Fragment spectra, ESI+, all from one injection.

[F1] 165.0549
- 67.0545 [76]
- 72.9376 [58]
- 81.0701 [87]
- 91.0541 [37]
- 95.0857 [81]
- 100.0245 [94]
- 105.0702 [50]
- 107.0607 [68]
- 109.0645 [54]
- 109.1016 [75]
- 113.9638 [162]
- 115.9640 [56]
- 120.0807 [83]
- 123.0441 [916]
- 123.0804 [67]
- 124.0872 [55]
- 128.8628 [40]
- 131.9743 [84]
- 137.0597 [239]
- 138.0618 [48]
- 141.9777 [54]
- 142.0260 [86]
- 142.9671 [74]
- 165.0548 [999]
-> Ion formula C9H9O3+; adduct and structure open. Retention 5.1 min.
Peak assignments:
67.0545: C5H7+ (C4H2O3 lost)
81.0701: C6H9+ (C3O3 lost)
91.0541: C7H7+ (C2H2O3 lost)
109.0645: C7H9O+ (C2O2 lost)
123.0441: C7H7O2+ (C2H2O lost)
137.0597: C8H9O2+ (CO lost)
165.0548: C9H9O3+ precursor

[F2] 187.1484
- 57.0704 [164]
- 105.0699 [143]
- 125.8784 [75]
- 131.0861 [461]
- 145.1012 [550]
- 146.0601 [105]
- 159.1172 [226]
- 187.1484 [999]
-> Ion formula C14H19+; adduct and structure open. Retention 5.1 min.
Peak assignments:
57.0704: C4H9+ (C10H10 lost)
105.0699: C8H9+ (C6H10 lost)
131.0861: C10H11+ (C4H8 lost)
145.1012: C11H13+ (C3H6 lost)
159.1172: C12H15+ (C2H4 lost)
187.1484: C14H19+ precursor

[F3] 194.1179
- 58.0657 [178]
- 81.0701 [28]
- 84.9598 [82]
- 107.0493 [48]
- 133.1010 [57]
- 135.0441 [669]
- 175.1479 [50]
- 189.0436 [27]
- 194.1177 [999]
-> Ion formula C11H16NO2+; adduct and structure open. Retention 4.7 min.
Peak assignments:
58.0657: C3H8N+ (C8H8O2 lost)
81.0701: C6H9+ (C5H7NO2 lost)
107.0493: C7H7O+ (C4H9NO lost)
133.1010: C10H13+ (CH3NO2 lost)
135.0441: C8H7O2+ (C3H9N lost)
194.1177: C11H16NO2+ precursor
Chance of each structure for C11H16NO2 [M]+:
0.30 (4-carboxyphenyl)methyl-trimethylazanium, C[N+](C)(C)Cc1ccc(C(=O)O)cc1
0.70 not listed

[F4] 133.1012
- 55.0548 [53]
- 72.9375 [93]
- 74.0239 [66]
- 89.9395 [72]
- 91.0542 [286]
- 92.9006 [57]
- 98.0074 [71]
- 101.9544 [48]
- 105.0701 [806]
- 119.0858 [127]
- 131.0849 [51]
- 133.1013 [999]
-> Ion formula C10H13+; adduct and structure open. Retention 4.8 min.
Peak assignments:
55.0548: C4H7+ (C6H6 lost)
91.0542: C7H7+ (C3H6 lost)
105.0701: C8H9+ (C2H4 lost)
119.0858: C9H11+ (CH2 lost)
133.1013: C10H13+ precursor

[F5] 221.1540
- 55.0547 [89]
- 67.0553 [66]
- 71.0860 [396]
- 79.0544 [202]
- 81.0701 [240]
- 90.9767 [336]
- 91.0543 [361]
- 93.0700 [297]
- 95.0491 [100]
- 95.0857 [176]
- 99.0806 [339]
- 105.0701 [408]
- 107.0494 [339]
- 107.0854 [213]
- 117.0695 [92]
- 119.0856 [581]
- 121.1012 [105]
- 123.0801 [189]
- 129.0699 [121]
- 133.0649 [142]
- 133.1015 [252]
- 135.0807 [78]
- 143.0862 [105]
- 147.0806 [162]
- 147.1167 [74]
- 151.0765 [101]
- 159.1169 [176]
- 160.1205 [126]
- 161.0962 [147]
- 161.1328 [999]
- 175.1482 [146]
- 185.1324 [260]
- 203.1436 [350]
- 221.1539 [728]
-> Likely formula C14H20O2 ([M+H]+, ion C14H21O2+). Retention 4.7 min.
Peak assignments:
55.0547: C4H7+ (C10H14O2 lost)
67.0553: C5H7+ (C9H14O2 lost)
71.0860: C5H11+ (C9H10O2 lost)
79.0544: C6H7+ (C8H14O2 lost)
81.0701: C6H9+ (C8H12O2 lost)
91.0543: C7H7+ (C7H14O2 lost)
93.0700: C7H9+ (C7H12O2 lost)
95.0491: C6H7O+ (C8H14O lost)
95.0857: C7H11+ (C7H10O2 lost)
99.0806: C6H11O+ (C8H10O lost)
105.0701: C8H9+ (C6H12O2 lost)
107.0494: C7H7O+ (C7H14O lost)
107.0854: C8H11+ (C6H10O2 lost)
117.0695: C9H9+ (C5H12O2 lost)
119.0856: C9H11+ (C5H10O2 lost)
121.1012: C9H13+ (C5H8O2 lost)
123.0801: C8H11O+ (C6H10O lost)
133.0649: C9H9O+ (C5H12O lost)
133.1015: C10H13+ (C4H8O2 lost)
135.0807: C9H11O+ (C5H10O lost)
143.0862: C11H11+ (C3H10O2 lost)
147.0806: C10H11O+ (C4H10O lost)
147.1167: C11H15+ (C3H6O2 lost)
151.0765: C9H11O2+ (C5H10 lost)
159.1169: C12H15+ (C2H6O2 lost)
161.0962: C11H13O+ (C3H8O lost)
161.1328: C12H17+ (C2H4O2 lost)
175.1482: C13H19+ (CH2O2 lost)
185.1324: C14H17+ (2 H2O lost)
203.1436: C14H19O+ (H2O lost)
221.1539: C14H21O2+ precursor

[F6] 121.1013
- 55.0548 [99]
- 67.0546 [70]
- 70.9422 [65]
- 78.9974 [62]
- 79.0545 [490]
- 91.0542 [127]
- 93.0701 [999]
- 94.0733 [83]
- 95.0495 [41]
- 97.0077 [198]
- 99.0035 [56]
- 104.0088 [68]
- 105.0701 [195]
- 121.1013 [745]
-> Ion formula C9H13+; adduct and structure open. Retention 5.0 min.
Peak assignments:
55.0548: C4H7+ (C5H6 lost)
67.0546: C5H7+ (C4H6 lost)
79.0545: C6H7+ (C3H6 lost)
91.0542: C7H7+ (C2H6 lost)
93.0701: C7H9+ (C2H4 lost)
105.0701: C8H9+ (CH4 lost)
121.1013: C9H13+ precursor

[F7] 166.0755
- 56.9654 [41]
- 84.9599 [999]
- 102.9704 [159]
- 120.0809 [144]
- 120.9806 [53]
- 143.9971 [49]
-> Not annotated. Retention 4.7 min.

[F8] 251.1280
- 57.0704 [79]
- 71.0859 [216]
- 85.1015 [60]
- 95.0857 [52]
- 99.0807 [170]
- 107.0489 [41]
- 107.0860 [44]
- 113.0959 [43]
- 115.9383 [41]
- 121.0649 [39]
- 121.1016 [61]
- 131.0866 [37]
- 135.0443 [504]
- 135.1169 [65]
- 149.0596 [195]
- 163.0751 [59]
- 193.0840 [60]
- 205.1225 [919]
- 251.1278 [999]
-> Likely formula C14H18O4 ([M+H]+, ion C14H19O4+). Retention 5.0 min.
Peak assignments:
57.0704: C4H9+ (C10H10O4 lost)
71.0859: C5H11+ (C9H8O4 lost)
85.1015: C6H13+ (C8H6O4 lost)
95.0857: C7H11+ (C7H8O4 lost)
99.0807: C6H11O+ (C8H8O3 lost)
107.0489: C7H7O+ (C7H12O3 lost)
107.0860: C8H11+ (C6H8O4 lost)
113.0959: C7H13O+ (C7H6O3 lost)
121.0649: C8H9O+ (C6H10O3 lost)
121.1016: C9H13+ (C5H6O4 lost)
131.0866: C10H11+ (C4H8O4 lost)
135.0443: C8H7O2+ (C6H12O2 lost)
135.1169: C10H15+ (C4H4O4 lost)
149.0596: C9H9O2+ (C5H10O2 lost)
163.0751: C10H11O2+ (C4H8O2 lost)
205.1225: C13H17O2+ (CH2O2 lost)
251.1278: C14H19O4+ precursor

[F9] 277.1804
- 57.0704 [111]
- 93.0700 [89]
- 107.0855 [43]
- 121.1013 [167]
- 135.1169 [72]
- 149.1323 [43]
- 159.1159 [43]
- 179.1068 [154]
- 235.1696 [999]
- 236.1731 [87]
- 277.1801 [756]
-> Ion formula C17H25O3+; adduct and structure open. Retention 5.1 min.
Peak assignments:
57.0704: C4H9+
93.0700: C7H9+ (C10H16O3 lost)
107.0855: C8H11+ (C9H14O3 lost)
121.1013: C9H13+ (C8H12O3 lost)
135.1169: C10H15+ (C7H10O3 lost)
149.1323: C11H17+ (C6H8O3 lost)
179.1068: C11H15O2+ (C6H10O lost)
235.1696: C15H23O2+ (C2H2O lost)
277.1801: C17H25O3+ precursor

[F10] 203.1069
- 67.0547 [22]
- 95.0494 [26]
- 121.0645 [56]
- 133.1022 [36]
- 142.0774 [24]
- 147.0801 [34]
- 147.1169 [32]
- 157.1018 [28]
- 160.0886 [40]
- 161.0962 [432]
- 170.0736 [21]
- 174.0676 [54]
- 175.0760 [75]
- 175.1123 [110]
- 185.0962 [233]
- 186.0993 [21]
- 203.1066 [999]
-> Ion formula C13H15O2+; adduct and structure open. Retention 5.1 min.
Peak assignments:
67.0547: C5H7+ (C8H8O2 lost)
95.0494: C6H7O+ (C7H8O lost)
121.0645: C8H9O+ (C5H6O lost)
133.1022: C10H13+ (C3H2O2 lost)
147.0801: C10H11O+ (C3H4O lost)
147.1169: C11H15+ (C2O2 lost)
157.1018: C12H13+ (CH2O2 lost)
161.0962: C11H13O+ (C2H2O lost)
174.0676: C11H10O2+•
175.0760: C11H11O2+ (C2H4 lost)
175.1123: C12H15O+ (CO lost)
185.0962: C13H13O+ (H2O lost)
203.1066: C13H15O2+ precursor

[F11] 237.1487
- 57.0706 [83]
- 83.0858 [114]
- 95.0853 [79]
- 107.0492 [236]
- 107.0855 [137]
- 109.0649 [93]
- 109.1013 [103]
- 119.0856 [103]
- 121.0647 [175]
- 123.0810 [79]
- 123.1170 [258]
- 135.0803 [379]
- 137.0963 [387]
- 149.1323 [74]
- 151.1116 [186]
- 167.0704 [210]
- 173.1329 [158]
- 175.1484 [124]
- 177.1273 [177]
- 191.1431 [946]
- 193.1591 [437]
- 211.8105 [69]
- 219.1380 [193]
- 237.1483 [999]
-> Ion formula C14H21O3+; adduct and structure open. Retention 4.8 min.
Peak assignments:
57.0706: C4H9+ (C10H12O3 lost)
83.0858: C6H11+ (C8H10O3 lost)
95.0853: C7H11+ (C7H10O3 lost)
107.0492: C7H7O+ (C7H14O2 lost)
107.0855: C8H11+ (C6H10O3 lost)
109.0649: C7H9O+ (C7H12O2 lost)
109.1013: C8H13+ (C6H8O3 lost)
119.0856: C9H11+ (C5H10O3 lost)
121.0647: C8H9O+ (C6H12O2 lost)
123.0810: C8H11O+ (C6H10O2 lost)
123.1170: C9H15+ (C5H6O3 lost)
135.0803: C9H11O+ (C5H10O2 lost)
137.0963: C9H13O+ (C5H8O2 lost)
149.1323: C11H17+ (C3H4O3 lost)
151.1116: C10H15O+ (C4H6O2 lost)
167.0704: C9H11O3+ (C5H10 lost)
173.1329: C13H17+ (CH2O2 + H2O lost)
175.1484: C13H19+ (CH2O3 lost)
177.1273: C12H17O+ (C2H4O2 lost)
191.1431: C13H19O+ (CH2O2 lost)
193.1591: C13H21O+ (CO2 lost)
219.1380: C14H19O2+ (H2O lost)
237.1483: C14H21O3+ precursor

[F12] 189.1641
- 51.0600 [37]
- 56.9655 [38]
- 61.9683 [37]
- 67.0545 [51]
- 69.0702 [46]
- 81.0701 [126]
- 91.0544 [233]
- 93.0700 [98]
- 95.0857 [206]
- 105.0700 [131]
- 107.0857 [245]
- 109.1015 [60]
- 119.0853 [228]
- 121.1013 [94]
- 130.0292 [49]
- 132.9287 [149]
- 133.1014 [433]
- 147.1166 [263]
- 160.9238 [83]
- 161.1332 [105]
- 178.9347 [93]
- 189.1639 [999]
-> Ion formula C14H21+; adduct and structure open. Retention 4.9 min.
Peak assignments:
67.0545: C5H7+ (C9H14 lost)
69.0702: C5H9+ (C9H12 lost)
81.0701: C6H9+ (C8H12 lost)
91.0544: C7H7+ (C7H14 lost)
93.0700: C7H9+ (C7H12 lost)
95.0857: C7H11+ (C7H10 lost)
105.0700: C8H9+ (C6H12 lost)
107.0857: C8H11+ (C6H10 lost)
109.1015: C8H13+ (C6H8 lost)
119.0853: C9H11+ (C5H10 lost)
121.1013: C9H13+ (C5H8 lost)
133.1014: C10H13+ (C4H8 lost)
147.1166: C11H15+ (C3H6 lost)
161.1332: C12H17+ (C2H4 lost)
189.1639: C14H21+ precursor

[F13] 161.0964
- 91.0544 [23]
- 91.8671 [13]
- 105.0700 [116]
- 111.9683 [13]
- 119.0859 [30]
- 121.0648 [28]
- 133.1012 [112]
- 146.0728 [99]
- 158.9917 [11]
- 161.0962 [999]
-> Ion formula C11H13O+; adduct and structure open. Retention 5.1 min.
Peak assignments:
91.0544: C7H7+ (C4H6O lost)
105.0700: C8H9+ (C3H4O lost)
119.0859: C9H11+ (C2H2O lost)
121.0648: C8H9O+ (C3H4 lost)
133.1012: C10H13+ (CO lost)
146.0728: C10H10O+•
161.0962: C11H13O+ precursor

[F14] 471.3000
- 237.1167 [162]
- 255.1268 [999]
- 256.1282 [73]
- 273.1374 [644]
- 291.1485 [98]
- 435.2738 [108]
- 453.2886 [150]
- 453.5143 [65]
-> Unknown. Retention 5.0 min.

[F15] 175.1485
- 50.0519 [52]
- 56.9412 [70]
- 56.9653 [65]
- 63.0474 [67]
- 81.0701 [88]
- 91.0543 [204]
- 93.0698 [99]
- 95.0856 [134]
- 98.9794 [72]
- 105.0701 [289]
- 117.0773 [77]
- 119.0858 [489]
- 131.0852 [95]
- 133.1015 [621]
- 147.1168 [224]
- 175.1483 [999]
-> Ion formula C13H19+; adduct and structure open. Retention 4.7 min.
Peak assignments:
81.0701: C6H9+ (C7H10 lost)
91.0543: C7H7+ (C6H12 lost)
93.0698: C7H9+ (C6H10 lost)
95.0856: C7H11+ (C6H8 lost)
105.0701: C8H9+ (C5H10 lost)
119.0858: C9H11+ (C4H8 lost)
131.0852: C10H11+ (C3H8 lost)
133.1015: C10H13+ (C3H6 lost)
147.1168: C11H15+ (C2H4 lost)
175.1483: C13H19+ precursor
Chance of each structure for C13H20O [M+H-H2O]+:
0.12 2,5,5-trimethyl-1,3,6,7-tetrahydronaphthalen-2-ol, CC1(O)CC=C2C(=CCCC2(C)C)C1
0.03 CC1=CC2=CC(O)CC(C)(C)C2CC1 (in silico)
0.85 not listed

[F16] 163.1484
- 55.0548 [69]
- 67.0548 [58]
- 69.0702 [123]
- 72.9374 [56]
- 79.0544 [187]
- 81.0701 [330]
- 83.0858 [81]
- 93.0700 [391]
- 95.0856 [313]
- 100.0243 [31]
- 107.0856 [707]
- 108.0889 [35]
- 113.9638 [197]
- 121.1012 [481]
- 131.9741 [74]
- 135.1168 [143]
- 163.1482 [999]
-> Ion formula C12H19+; adduct and structure open. Retention 5.0 min.
Peak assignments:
55.0548: C4H7+ (C8H12 lost)
67.0548: C5H7+ (C7H12 lost)
69.0702: C5H9+ (C7H10 lost)
79.0544: C6H7+ (C6H12 lost)
81.0701: C6H9+ (C6H10 lost)
83.0858: C6H11+ (C6H8 lost)
93.0700: C7H9+ (C5H10 lost)
95.0856: C7H11+ (C5H8 lost)
107.0856: C8H11+ (C4H8 lost)
121.1012: C9H13+ (C3H6 lost)
135.1168: C10H15+ (C2H4 lost)
163.1482: C12H19+ precursor

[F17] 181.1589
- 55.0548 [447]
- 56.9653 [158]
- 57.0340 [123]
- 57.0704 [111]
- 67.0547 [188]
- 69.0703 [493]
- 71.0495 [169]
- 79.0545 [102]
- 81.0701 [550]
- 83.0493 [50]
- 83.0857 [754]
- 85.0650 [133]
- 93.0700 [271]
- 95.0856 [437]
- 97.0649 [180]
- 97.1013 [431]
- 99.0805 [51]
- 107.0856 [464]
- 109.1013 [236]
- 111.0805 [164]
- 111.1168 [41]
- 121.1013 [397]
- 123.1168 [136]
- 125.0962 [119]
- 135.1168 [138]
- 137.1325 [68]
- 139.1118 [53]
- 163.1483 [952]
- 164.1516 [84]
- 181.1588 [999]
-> Ion formula C12H21O+; adduct and structure open. Retention 5.0 min.
Peak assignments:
55.0548: C4H7+ (C8H14O lost)
57.0340: C3H5O+ (C9H16 lost)
57.0704: C4H9+ (C8H12O lost)
67.0547: C5H7+ (C7H14O lost)
69.0703: C5H9+ (C7H12O lost)
71.0495: C4H7O+ (C8H14 lost)
79.0545: C6H7+ (C6H14O lost)
81.0701: C6H9+ (C6H12O lost)
83.0493: C5H7O+ (C7H14 lost)
83.0857: C6H11+ (C6H10O lost)
85.0650: C5H9O+ (C7H12 lost)
93.0700: C7H9+ (C5H12O lost)
95.0856: C7H11+ (C5H10O lost)
97.0649: C6H9O+ (C6H12 lost)
97.1013: C7H13+ (C5H8O lost)
99.0805: C6H11O+ (C6H10 lost)
107.0856: C8H11+ (C4H10O lost)
109.1013: C8H13+ (C4H8O lost)
111.0805: C7H11O+ (C5H10 lost)
111.1168: C8H15+ (C4H6O lost)
121.1013: C9H13+ (C3H8O lost)
123.1168: C9H15+ (C3H6O lost)
125.0962: C8H13O+ (C4H8 lost)
135.1168: C10H15+ (C2H6O lost)
137.1325: C10H17+ (C2H4O lost)
139.1118: C9H15O+ (C3H6 lost)
163.1483: C12H19+ (H2O lost)
181.1588: C12H21O+ precursor

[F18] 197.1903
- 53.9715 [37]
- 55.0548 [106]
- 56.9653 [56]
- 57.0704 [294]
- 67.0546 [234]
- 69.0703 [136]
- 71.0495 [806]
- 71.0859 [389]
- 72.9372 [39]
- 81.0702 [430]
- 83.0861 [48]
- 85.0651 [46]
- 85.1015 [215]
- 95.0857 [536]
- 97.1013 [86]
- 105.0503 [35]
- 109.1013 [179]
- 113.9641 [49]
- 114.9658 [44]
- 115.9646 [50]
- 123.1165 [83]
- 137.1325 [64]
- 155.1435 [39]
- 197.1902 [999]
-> Ion formula C13H25O+; adduct and structure open. Retention 4.9 min.
Peak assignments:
55.0548: C4H7+ (C9H18O lost)
57.0704: C4H9+ (C9H16O lost)
67.0546: C5H7+ (C8H18O lost)
69.0703: C5H9+ (C8H16O lost)
71.0495: C4H7O+ (C9H18 lost)
71.0859: C5H11+ (C8H14O lost)
81.0702: C6H9+ (C7H16O lost)
83.0861: C6H11+ (C7H14O lost)
85.0651: C5H9O+ (C8H16 lost)
85.1015: C6H13+ (C7H12O lost)
95.0857: C7H11+ (C6H14O lost)
97.1013: C7H13+ (C6H12O lost)
109.1013: C8H13+ (C5H12O lost)
123.1165: C9H15+ (C4H10O lost)
137.1325: C10H17+ (C3H8O lost)
155.1435: C10H19O+ (C3H6 lost)
197.1902: C13H25O+ precursor

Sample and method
Sample origin: Pseudomonas psychrophila
Acquired on: Q Exactive
Preparation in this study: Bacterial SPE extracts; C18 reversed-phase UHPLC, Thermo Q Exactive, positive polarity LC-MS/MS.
Run details: method: C18 RP, positive, Q Exactive
Project: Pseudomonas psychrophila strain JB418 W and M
